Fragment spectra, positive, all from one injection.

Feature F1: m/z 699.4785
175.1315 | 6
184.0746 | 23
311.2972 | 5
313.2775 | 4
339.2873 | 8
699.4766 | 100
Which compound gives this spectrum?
No confident match or formula. It comes off at 9.5 min.

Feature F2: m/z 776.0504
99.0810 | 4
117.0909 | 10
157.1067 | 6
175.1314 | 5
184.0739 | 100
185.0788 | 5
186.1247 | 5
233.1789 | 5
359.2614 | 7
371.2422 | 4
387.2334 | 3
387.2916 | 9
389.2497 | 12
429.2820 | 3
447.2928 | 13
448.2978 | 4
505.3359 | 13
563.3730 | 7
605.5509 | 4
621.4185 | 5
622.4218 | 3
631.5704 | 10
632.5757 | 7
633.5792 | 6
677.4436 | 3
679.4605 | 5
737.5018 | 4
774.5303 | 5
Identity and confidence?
Not annotated. It comes off at 10.1 min.

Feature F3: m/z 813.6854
184.0739 | 100 (C5H15NO4P+)
185.0754 | 6
464.2823 | 2
813.6815 | 3 (C47H94N2O6P+ precursor)
Annotation?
Lipid SM 42:2;O2 (C47H93N2O6P, [M+H]+); chains and positions are not fixed. It comes off at 10.3 min.

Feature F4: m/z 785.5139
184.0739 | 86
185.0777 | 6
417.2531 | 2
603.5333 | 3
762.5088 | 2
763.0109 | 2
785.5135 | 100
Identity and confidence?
Unassigned. It comes off at 10.5 min.

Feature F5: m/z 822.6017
99.0818 | 8
108.0863 | 12
117.0950 | 4
137.1036 | 6
157.1232 | 9 (C9H17O2+)
175.1325 | 20 (C9H19O3+)
184.0741 | 100 (C5H15NO4P+)
185.0767 | 6
233.1777 | 7
678.5551 | 6
679.5763 | 5
820.6359 | 5
Best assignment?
The ion is C47H85NO8P+. It comes off at 10.5 min.

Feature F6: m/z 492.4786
236.2377 | 4 (C16H30N+)
252.2702 | 13 (C17H34N+)
253.2735 | 3
264.2695 | 100 (C18H34N+)
265.2727 | 22
282.2802 | 18 (C18H36NO+)
283.2827 | 5
Which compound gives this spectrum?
Level 3: Cer 18:1;O2/14:0 | C32H63NO3 | [M+H-H2O]+. It comes off at 10.8 min.

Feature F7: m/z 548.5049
79.0565 | 10
81.0717 | 16
95.0865 | 21 (C7H11+)
105.0694 | 9 (C8H9+)
107.0861 | 5 (C8H11+)
109.1027 | 13
123.1176 | 5 (C9H15+)
131.0860 | 16 (C10H11+)
133.1024 | 9 (C10H13+)
135.1177 | 9 (C10H15+)
145.1020 | 17 (C11H13+)
147.1171 | 5 (C11H15+)
159.1157 | 18
173.1348 | 17
179.1792 | 7 (C13H23+)
187.1496 | 6 (C14H19+)
231.2110 | 13 (C17H27+)
256.2643 | 63 (C16H34NO+)
257.2267 | 60 (C19H29+)
257.2627 | 7
258.2303 | 13
274.2532 | 100 (C19H32N+)
275.2554 | 29
292.2653 | 30 (C19H34NO+)
293.2652 | 6
352.3242 | 11
530.4922 | 9 (C35H64NO2+ (H2O lost))
545.3972 | 8
Annotation?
Ion C35H66NO3+, likely [M+H]+ of C35H65NO3; structure open. Class: Sphingolipids. It comes off at 10.9 min.

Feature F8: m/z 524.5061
236.2395 | 4
250.2532 | 26 (C17H32N+)
252.2687 | 10 (C17H34N+)
253.2745 | 4
264.2697 | 100 (C18H34N+)
265.2723 | 31
268.2671 | 5
278.2865 | 6
282.2801 | 19 (C18H36NO+)
381.3289 | 4
506.5065 | 4
521.3130 | 3
522.3156 | 3
522.5680 | 41
522.5973 | 49
Identity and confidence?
Level 3: Cer 18:1;O2/15:0 | C33H65NO3 | [M+H]+. It comes off at 11.1 min.

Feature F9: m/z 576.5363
81.0712 | 10
95.0859 | 10 (C7H11+)
105.0712 | 4 (C8H9+)
109.1015 | 7 (C8H13+)
119.0858 | 6 (C9H11+)
123.1178 | 7 (C9H15+)
131.0861 | 10 (C10H11+)
133.1003 | 7
145.1014 | 13 (C11H13+)
147.1169 | 6 (C11H15+)
159.1177 | 13 (C12H15+)
173.1321 | 8 (C13H17+)
179.1807 | 11 (C13H23+)
229.1962 | 4 (C17H25+)
231.2099 | 9
245.2277 | 4 (C18H29+)
257.2264 | 48 (C19H29+)
258.2301 | 13
274.2538 | 100 (C19H32N+)
275.2545 | 22
284.2950 | 50 (C18H38NO+)
285.2991 | 10
292.2645 | 23 (C19H34NO+)
293.2689 | 7
380.3519 | 9 (C24H46NO2+)
540.5151 | 7 (C37H66NO+ (2 H2O lost))
558.5272 | 11 (C37H68NO2+ (H2O lost))
559.5280 | 5
Identity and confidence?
Ion C37H70NO3+, likely [M+H]+ of C37H69NO3; structure open. Class: Sphingolipids. It comes off at 11.5 min.

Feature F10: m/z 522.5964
268.3004 | 21 (C18H38N+)
270.3143 | 7
282.3132 | 6
520.5821 | 6
522.6015 | 100 (C36H76N+ precursor)
What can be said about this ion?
The ion is C36H76N+. It comes off at 12.4 min.

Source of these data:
Source given for the study: food metagenome
Instrument: maXis
Study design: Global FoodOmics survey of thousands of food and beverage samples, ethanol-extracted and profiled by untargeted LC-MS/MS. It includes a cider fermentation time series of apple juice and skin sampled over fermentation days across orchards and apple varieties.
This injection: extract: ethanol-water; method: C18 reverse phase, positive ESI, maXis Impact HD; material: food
Title: GFOP - Food - Plate1-26;28
